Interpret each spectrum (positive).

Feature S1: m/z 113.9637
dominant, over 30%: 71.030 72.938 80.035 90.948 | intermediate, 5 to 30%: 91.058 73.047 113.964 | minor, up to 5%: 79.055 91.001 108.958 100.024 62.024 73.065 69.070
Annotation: Not annotated. Eluted at 12.3 min.

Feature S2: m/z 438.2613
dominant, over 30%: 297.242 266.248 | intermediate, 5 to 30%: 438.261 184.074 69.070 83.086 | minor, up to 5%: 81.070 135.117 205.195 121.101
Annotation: Ion formula C20H41NO7P+; adduct and structure open. Class: Glycerophospholipids. Estimated probability 1.00. Eluted at 12.4 min.
Peak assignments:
  m/z 69.070 C5H9+
  m/z 81.070 C6H9+
  m/z 83.086 C6H11+
  m/z 135.117 C10H15+
  m/z 184.074 C5H15NO4P+
  m/z 266.248 C17H32NO+
  m/z 297.242 C18H33O3+
  m/z 438.261 C20H41NO7P+ precursor

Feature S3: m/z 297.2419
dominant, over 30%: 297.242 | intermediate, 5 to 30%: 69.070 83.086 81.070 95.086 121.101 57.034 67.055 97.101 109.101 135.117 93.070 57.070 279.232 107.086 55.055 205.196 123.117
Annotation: Ion formula C18H33O3+; adduct and structure open. Estimated probability 1.00. Co-elutes with S2, which gives this ion as a fragment: possibly formed in the source. Eluted at 12.4 min.
Peak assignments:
  m/z 55.055 C4H7+
  m/z 57.034 C3H5O+
  m/z 57.070 C4H9+
  m/z 67.055 C5H7+
  m/z 69.070 C5H9+
  m/z 81.070 C6H9+
  m/z 83.086 C6H11+
  m/z 93.070 C7H9+
  m/z 95.086 C7H11+
  m/z 97.101 C7H13+
  m/z 107.086 C8H11+
  m/z 109.101 C8H13+
  m/z 121.101 C9H13+
  m/z 123.117 C9H15+
  m/z 135.117 C10H15+
  m/z 205.196 C15H25+ (loss of C3H8O3)
  m/z 279.232 C18H31O2+ (loss of H2O)
  m/z 297.242 C18H33O3+ precursor

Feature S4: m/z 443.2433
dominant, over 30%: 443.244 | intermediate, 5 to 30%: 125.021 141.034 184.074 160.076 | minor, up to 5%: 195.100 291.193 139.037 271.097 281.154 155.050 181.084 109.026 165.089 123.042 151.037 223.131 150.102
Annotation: No confident match or formula. Eluted at 12.4 min.

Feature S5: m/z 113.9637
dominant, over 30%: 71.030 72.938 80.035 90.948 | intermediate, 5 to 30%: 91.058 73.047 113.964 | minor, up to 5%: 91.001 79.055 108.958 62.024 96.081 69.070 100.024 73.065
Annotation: No annotation. Eluted at 12.4 min.

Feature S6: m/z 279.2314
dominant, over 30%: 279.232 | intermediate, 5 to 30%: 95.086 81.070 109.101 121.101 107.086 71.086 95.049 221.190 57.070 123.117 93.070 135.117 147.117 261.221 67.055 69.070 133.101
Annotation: Ion formula C18H31O2+; adduct and structure open. Class: Fatty Acyls. Estimated probability 1.00. Eluted at 12.5 min.
Peak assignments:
  m/z 57.070 C4H9+
  m/z 67.055 C5H7+
  m/z 69.070 C5H9+
  m/z 71.086 C5H11+
  m/z 81.070 C6H9+
  m/z 93.070 C7H9+
  m/z 95.049 C6H7O+
  m/z 95.086 C7H11+
  m/z 107.086 C8H11+
  m/z 109.101 C8H13+
  m/z 121.101 C9H13+
  m/z 123.117 C9H15+
  m/z 133.101 C10H13+
  m/z 135.117 C10H15+
  m/z 147.117 C11H15+
  m/z 221.190 C15H25O+ (loss of C3H6O)
  m/z 261.221 C18H29O+ (loss of H2O)
  m/z 279.232 C18H31O2+ precursor

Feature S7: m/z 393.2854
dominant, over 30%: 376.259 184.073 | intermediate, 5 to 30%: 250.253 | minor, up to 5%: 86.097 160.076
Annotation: Unknown. Eluted at 12.6 min.

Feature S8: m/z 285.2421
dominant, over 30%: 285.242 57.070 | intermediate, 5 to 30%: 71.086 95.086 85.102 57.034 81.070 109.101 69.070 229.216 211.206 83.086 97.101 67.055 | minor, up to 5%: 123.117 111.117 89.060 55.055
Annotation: Lipid MG 14:0 (C17H34O4, [M+H-H2O]+), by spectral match. Branching and the place of the chain on the backbone are not determined. Compound class: monoacylglycerol. Eluted at 12.6 min.
Peak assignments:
  m/z 55.055 C4H7+
  m/z 57.034 C3H5O+
  m/z 57.070 C4H9+
  m/z 67.055 C5H7+
  m/z 69.070 C5H9+
  m/z 71.086 C5H11+
  m/z 81.070 C6H9+
  m/z 83.086 C6H11+
  m/z 85.102 C6H13+
  m/z 95.086 C7H11+
  m/z 97.101 C7H13+
  m/z 109.101 C8H13+
  m/z 111.117 C8H15+
  m/z 123.117 C9H15+
  m/z 211.206 C14H27O+ (loss of C3H6O2)
  m/z 229.216 C14H29O2+ (loss of C3H4O)
  m/z 285.242 C17H33O3+ precursor

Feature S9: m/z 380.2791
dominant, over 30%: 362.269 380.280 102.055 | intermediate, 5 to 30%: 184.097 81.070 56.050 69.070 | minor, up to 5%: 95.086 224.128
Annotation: Ion formula C22H38NO4+; adduct and structure open. Estimated probability 0.99. Eluted at 12.6 min.
Peak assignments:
  m/z 56.050 C3H6N+
  m/z 69.070 C5H9+
  m/z 81.070 C6H9+
  m/z 102.055 C4H8NO2+
  m/z 184.097 C9H14NO3+
  m/z 362.269 C22H36NO3+ (loss of H2O)
  m/z 380.280 C22H38NO4+ precursor

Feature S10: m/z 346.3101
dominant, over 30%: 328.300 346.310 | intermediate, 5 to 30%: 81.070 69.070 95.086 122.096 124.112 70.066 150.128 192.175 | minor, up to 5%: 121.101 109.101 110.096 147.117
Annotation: Likely formula C23H39NO ([M+H]+, ion C23H40NO+). Estimated probability 0.92. Eluted at 12.7 min.
Peak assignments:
  m/z 69.070 C5H9+
  m/z 70.066 C4H8N+
  m/z 81.070 C6H9+
  m/z 95.086 C7H11+
  m/z 122.096 C8H12N+
  m/z 124.112 C8H14N+
  m/z 150.128 C10H16N+
  m/z 192.175 C13H22N+
  m/z 328.300 C23H38N+ (loss of H2O)
  m/z 346.310 C23H40NO+ precursor

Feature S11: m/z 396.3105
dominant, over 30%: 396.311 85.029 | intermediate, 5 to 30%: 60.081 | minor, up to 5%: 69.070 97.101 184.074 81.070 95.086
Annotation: Ion formula C23H42NO4+; adduct and structure open. Class: Fatty Acyls. Estimated probability 1.00. Eluted at 12.7 min.
Peak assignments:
  m/z 60.081 C3H10N+
  m/z 69.070 C5H9+
  m/z 85.029 C4H5O2+
  m/z 97.101 C7H13+
  m/z 396.311 C23H42NO4+ precursor

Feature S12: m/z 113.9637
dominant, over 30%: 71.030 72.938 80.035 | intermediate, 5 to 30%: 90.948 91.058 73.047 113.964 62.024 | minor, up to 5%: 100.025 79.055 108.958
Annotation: Unassigned. Eluted at 12.7 min.

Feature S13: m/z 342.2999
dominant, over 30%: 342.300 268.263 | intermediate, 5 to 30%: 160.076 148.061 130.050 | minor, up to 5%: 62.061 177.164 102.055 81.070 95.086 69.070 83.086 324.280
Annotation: Ion formula C20H40NO3+; adduct and structure open. Estimated probability 0.95. Eluted at 12.7 min.
Peak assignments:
  m/z 62.061 C2H8NO+
  m/z 81.070 C6H9+
  m/z 95.086 C7H11+
  m/z 102.055 C4H8NO2+
  m/z 130.050 C5H8NO3+
  m/z 177.164 C13H21+
  m/z 268.263 C17H34NO+ (loss of C3H6O2)
  m/z 342.300 C20H40NO3+ precursor

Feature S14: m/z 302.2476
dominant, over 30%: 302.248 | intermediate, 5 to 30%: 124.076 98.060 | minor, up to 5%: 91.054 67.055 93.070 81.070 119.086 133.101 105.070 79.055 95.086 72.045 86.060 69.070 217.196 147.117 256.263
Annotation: Ion formula C20H32NO+; adduct and structure open. Estimated probability 0.98. Eluted at 12.7 min.
Peak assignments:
  m/z 67.055 C5H7+
  m/z 69.070 C5H9+
  m/z 72.045 C3H6NO+
  m/z 79.055 C6H7+
  m/z 81.070 C6H9+
  m/z 86.060 C4H8NO+
  m/z 91.054 C7H7+
  m/z 93.070 C7H9+
  m/z 95.086 C7H11+
  m/z 98.060 C5H8NO+
  m/z 105.070 C8H9+
  m/z 119.086 C9H11+
  m/z 124.076 C7H10NO+
  m/z 133.101 C10H13+
  m/z 147.117 C11H15+
  m/z 217.196 C16H25+ (loss of C4H7NO)
  m/z 302.248 C20H32NO+ precursor

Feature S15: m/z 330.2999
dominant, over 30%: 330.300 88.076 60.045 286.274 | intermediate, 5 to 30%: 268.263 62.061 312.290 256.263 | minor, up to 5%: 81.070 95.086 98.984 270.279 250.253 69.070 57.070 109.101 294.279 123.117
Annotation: Ion formula C19H40NO3+; adduct and structure open. Estimated probability 0.95. Eluted at 12.7 min.
Peak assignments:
  m/z 57.070 C4H9+
  m/z 60.045 C2H6NO+
  m/z 62.061 C2H8NO+
  m/z 69.070 C5H9+
  m/z 81.070 C6H9+
  m/z 88.076 C4H10NO+
  m/z 95.086 C7H11+
  m/z 109.101 C8H13+
  m/z 250.253 C17H32N+ (loss of C2H8O3)
  m/z 256.263 C16H34NO+ (loss of C3H6O2)
  m/z 268.263 C17H34NO+ (loss of C2H6O2)
  m/z 270.279 C17H36NO+ (loss of C2H4O2)
  m/z 286.274 C17H36NO2+ (loss of C2H4O)
  m/z 294.279 C19H36NO+ (loss of 2 H2O)
  m/z 312.290 C19H38NO2+ (loss of H2O)
  m/z 330.300 C19H40NO3+ precursor

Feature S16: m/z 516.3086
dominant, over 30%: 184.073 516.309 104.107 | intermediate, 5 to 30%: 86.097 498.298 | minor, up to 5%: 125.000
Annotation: [M+H]+ of LPC 18:4, C26H46NO7P (rule-based lipid annotation). Eluted at 12.8 min.
Peak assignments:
  m/z 86.097 C5H12N+
  m/z 104.107 C5H14NO+
  m/z 125.000 C2H6O4P+
  m/z 184.073 C5H15NO4P+
  m/z 498.298 C26H45NO6P+ (loss of H2O)
  m/z 516.309 C26H47NO7P+ precursor

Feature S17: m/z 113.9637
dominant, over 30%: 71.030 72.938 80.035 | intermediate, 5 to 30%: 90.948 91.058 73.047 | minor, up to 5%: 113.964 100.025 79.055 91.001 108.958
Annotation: Unassigned. Eluted at 12.8 min.

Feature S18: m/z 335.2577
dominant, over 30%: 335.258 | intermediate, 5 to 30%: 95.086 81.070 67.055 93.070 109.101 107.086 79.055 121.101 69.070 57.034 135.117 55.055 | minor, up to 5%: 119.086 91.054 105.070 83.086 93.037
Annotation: Ion formula C21H35O3+; adduct and structure open. Estimated probability 1.00. Eluted at 12.8 min.
Peak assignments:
  m/z 55.055 C4H7+
  m/z 57.034 C3H5O+
  m/z 67.055 C5H7+
  m/z 69.070 C5H9+
  m/z 79.055 C6H7+
  m/z 81.070 C6H9+
  m/z 83.086 C6H11+
  m/z 91.054 C7H7+
  m/z 93.070 C7H9+
  m/z 95.086 C7H11+
  m/z 105.070 C8H9+
  m/z 107.086 C8H11+
  m/z 109.101 C8H13+
  m/z 119.086 C9H11+
  m/z 121.101 C9H13+
  m/z 135.117 C10H15+
  m/z 335.258 C21H35O3+ precursor

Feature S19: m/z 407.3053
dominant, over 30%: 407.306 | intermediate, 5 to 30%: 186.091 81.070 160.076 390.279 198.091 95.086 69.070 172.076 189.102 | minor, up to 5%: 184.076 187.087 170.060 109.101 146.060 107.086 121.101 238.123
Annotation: Ion formula C27H39N2O+; adduct and structure open. Estimated probability 0.95. Eluted at 12.8 min.
Peak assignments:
  m/z 69.070 C5H9+
  m/z 81.070 C6H9+
  m/z 95.086 C7H11+
  m/z 107.086 C8H11+
  m/z 109.101 C8H13+
  m/z 121.101 C9H13+
  m/z 146.060 C9H8NO+
  m/z 160.076 C10H10NO+
  m/z 170.060 C11H8NO+
  m/z 172.076 C11H10NO+
  m/z 184.076 C12H10NO+
  m/z 186.091 C12H12NO+
  m/z 187.087 C11H11N2O+
  m/z 189.102 C11H13N2O+
  m/z 198.091 C13H12NO+
  m/z 238.123 C16H16NO+
  m/z 390.279 C27H36NO+ (loss of NH3)
  m/z 407.306 C27H39N2O+ precursor

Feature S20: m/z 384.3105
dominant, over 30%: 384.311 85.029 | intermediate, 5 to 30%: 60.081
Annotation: Fragments are those of a acylcarnitine. Mass fits CAR 15:1, C22H41NO4, as [M+H]+. Eluted at 12.8 min.
Peak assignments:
  m/z 60.081 C3H10N+
  m/z 85.029 C4H5O2+
  m/z 384.311 C22H42NO4+ precursor

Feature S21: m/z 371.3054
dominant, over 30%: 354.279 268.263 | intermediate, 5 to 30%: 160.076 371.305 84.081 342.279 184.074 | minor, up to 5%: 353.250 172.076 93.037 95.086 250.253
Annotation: Ion formula C24H39N2O+; adduct and structure open. Estimated probability 0.98. Eluted at 12.8 min.
Peak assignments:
  m/z 84.081 C5H10N+
  m/z 160.076 C10H10NO+
  m/z 268.263 C17H34NO+
  m/z 342.279 C23H36NO+ (loss of CH3N)
  m/z 354.279 C24H36NO+ (loss of NH3)
  m/z 371.305 C24H39N2O+ precursor
Possible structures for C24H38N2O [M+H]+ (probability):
  CCCCCCCCCCC=CCNCCc1c[nH]c2ccc(OC)cc12 (0.09)
  CCCCCCCCCCCC=CCNCCc1c[nH]c2ccc(O)cc12 (in silico) (0.04)
  CCCCCCCCCCCCCC1NCCc2c1[nH]c1ccc(O)cc21 (in silico) (0.03)
  something else (0.84)

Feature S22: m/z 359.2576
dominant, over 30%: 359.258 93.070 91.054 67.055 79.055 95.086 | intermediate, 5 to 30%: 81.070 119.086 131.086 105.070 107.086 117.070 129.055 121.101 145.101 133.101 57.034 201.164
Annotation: Ion formula C23H35O3+; adduct and structure open. Estimated probability 1.00. Eluted at 12.9 min.
Peak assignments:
  m/z 57.034 C3H5O+
  m/z 67.055 C5H7+
  m/z 79.055 C6H7+
  m/z 81.070 C6H9+
  m/z 91.054 C7H7+
  m/z 93.070 C7H9+
  m/z 95.086 C7H11+
  m/z 105.070 C8H9+
  m/z 107.086 C8H11+
  m/z 117.070 C9H9+
  m/z 119.086 C9H11+
  m/z 121.101 C9H13+
  m/z 129.055 C6H9O3+
  m/z 131.086 C10H11+
  m/z 133.101 C10H13+
  m/z 145.101 C11H13+
  m/z 201.164 C15H21+
  m/z 359.258 C23H35O3+ precursor

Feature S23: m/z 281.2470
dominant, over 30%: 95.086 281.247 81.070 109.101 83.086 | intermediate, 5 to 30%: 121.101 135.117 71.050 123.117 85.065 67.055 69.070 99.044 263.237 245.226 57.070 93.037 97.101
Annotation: Ion formula C18H33O2+; adduct and structure open. Estimated probability 1.00. Eluted at 13.0 min.
Peak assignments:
  m/z 57.070 C4H9+
  m/z 67.055 C5H7+
  m/z 69.070 C5H9+
  m/z 71.050 C4H7O+
  m/z 81.070 C6H9+
  m/z 83.086 C6H11+
  m/z 85.065 C5H9O+
  m/z 95.086 C7H11+
  m/z 97.101 C7H13+
  m/z 99.044 C5H7O2+
  m/z 109.101 C8H13+
  m/z 121.101 C9H13+
  m/z 123.117 C9H15+
  m/z 135.117 C10H15+
  m/z 245.226 C18H29+ (loss of 2 H2O)
  m/z 263.237 C18H31O+ (loss of H2O)
  m/z 281.247 C18H33O2+ precursor

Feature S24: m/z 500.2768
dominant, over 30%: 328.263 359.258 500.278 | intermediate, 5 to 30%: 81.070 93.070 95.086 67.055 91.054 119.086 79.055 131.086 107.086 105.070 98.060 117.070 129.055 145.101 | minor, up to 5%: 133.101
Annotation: Lipid: LPE 20:5 (C25H42NO7P, [M+H]+). Eluted at 13.0 min.
Peak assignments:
  m/z 67.055 C5H7+
  m/z 79.055 C6H7+
  m/z 81.070 C6H9+
  m/z 91.054 C7H7+
  m/z 93.070 C7H9+
  m/z 95.086 C7H11+
  m/z 98.060 C5H8NO+
  m/z 105.070 C8H9+
  m/z 107.086 C8H11+
  m/z 117.070 C9H9+
  m/z 119.086 C9H11+
  m/z 129.055 C6H9O3+
  m/z 131.086 C10H11+
  m/z 133.101 C10H13+
  m/z 145.101 C11H13+
  m/z 328.263 C22H34NO+
  m/z 359.258 C23H35O3+
  m/z 500.278 C25H43NO7P+ precursor

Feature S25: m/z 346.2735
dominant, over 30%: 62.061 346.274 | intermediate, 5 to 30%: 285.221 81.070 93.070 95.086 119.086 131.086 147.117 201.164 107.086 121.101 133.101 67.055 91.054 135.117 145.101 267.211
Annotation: NAE 20:5, C22H35NO2, [M+H]+; N-acylethanolamine by its class-specific fragments. Eluted at 13.0 min.
Peak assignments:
  m/z 62.061 C2H8NO+
  m/z 67.055 C5H7+
  m/z 81.070 C6H9+
  m/z 91.054 C7H7+
  m/z 93.070 C7H9+
  m/z 95.086 C7H11+
  m/z 107.086 C8H11+
  m/z 119.086 C9H11+
  m/z 121.101 C9H13+
  m/z 131.086 C10H11+
  m/z 133.101 C10H13+
  m/z 135.117 C10H15+
  m/z 145.101 C11H13+
  m/z 147.117 C11H15+
  m/z 201.164 C15H21+
  m/z 267.211 C20H27+ (loss of C2H9NO2)
  m/z 285.221 C20H29O+ (loss of C2H7NO)
  m/z 346.274 C22H36NO2+ precursor

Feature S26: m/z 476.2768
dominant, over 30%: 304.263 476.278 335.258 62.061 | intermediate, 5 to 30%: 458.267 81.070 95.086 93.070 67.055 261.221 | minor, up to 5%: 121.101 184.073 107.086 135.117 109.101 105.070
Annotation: LPE 18:3, C23H42NO7P, [M+H]+; lysophosphatidylethanolamine by its class-specific fragments. Eluted at 13.0 min.
Peak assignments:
  m/z 62.061 C2H8NO+
  m/z 67.055 C5H7+
  m/z 81.070 C6H9+
  m/z 93.070 C7H9+
  m/z 95.086 C7H11+
  m/z 107.086 C8H11+
  m/z 121.101 C9H13+
  m/z 261.221 C18H29O+
  m/z 304.263 C20H34NO+
  m/z 335.258 C21H35O3+
  m/z 458.267 C23H41NO6P+ (loss of H2O)
  m/z 476.278 C23H43NO7P+ precursor

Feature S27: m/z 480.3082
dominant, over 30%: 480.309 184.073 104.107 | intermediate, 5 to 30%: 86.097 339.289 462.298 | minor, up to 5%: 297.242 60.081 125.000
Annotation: Ion formula C23H47NO7P+; adduct and structure open. Class: Glycerophospholipids. Estimated probability 1.00. Eluted at 13.1 min.
Peak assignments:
  m/z 86.097 C5H12N+
  m/z 104.107 C5H14NO+
  m/z 184.073 C5H15NO4P+
  m/z 297.242 C18H33O3+
  m/z 339.289 C21H39O3+
  m/z 462.298 C23H45NO6P+ (loss of H2O)
  m/z 480.309 C23H47NO7P+ precursor

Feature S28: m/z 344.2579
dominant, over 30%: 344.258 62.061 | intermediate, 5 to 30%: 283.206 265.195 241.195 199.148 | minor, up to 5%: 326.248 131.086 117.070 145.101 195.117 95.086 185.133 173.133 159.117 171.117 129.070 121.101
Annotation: NAE 20:6, C22H33NO2, [M+H]+; N-acylethanolamine by its class-specific fragments. Eluted at 13.1 min.
Peak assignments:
  m/z 62.061 C2H8NO+
  m/z 95.086 C7H11+
  m/z 117.070 C9H9+
  m/z 131.086 C10H11+
  m/z 145.101 C11H13+
  m/z 173.133 C13H17+
  m/z 185.133 C14H17+
  m/z 199.148 C15H19+
  m/z 241.195 C18H25+
  m/z 265.195 C20H25+ (loss of C2H9NO2)
  m/z 283.206 C20H27O+ (loss of C2H7NO)
  m/z 326.248 C22H32NO+ (loss of H2O)
  m/z 344.258 C22H34NO2+ precursor

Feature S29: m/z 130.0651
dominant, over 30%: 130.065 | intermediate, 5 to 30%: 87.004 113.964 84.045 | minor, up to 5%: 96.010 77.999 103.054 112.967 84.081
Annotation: Not annotated. Eluted at 13.1 min.

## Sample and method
Species: Caenorhabditis elegans
Acquired on: Q Exactive HF
Material: worm body (endo-metabolome)
Strain: N2 (wild type)
Method: positive mode, MS2 top10
Genotype: wild type
Title: Serotonin biosynthesis and metabolism in C. elegans
